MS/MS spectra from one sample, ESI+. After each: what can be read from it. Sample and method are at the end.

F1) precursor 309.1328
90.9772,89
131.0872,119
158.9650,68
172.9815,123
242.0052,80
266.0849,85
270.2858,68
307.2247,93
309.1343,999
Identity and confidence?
Not annotated. Eluted at 822 s.

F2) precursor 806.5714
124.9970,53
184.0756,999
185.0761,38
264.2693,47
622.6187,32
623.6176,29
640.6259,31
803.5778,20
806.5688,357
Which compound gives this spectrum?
Level 3: PC 38:6 | C46H80NO8P | [M+H]+. Eluted at 824 s.
Annotated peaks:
- 806.5688 C46H81NO8P+ (precursor)
- 264.2693 C18H34N+

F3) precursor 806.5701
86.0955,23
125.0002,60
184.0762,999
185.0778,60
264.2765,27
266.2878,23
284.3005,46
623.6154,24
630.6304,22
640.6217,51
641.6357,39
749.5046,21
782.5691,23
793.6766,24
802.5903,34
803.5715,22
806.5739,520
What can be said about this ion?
Lipid: PC 38:6 (C46H80NO8P, [M+H]+). Eluted at 824 s.
Annotated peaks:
- 806.5739 C46H81NO8P+ (precursor)
- 125.0002 C2H6O4P+

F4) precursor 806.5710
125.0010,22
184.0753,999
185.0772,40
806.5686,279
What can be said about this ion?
[M+H]+ of PC 38:6, C46H80NO8P (rule-based lipid annotation). Sum composition; the individual chains are not resolved. Eluted at 876 s.

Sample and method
Organism or sample type: Mus musculus
Instrument: maXis
Preparation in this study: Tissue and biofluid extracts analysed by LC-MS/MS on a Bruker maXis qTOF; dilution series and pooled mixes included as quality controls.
Treatment: poly I:C, Streptococcus
Material: brain
Title: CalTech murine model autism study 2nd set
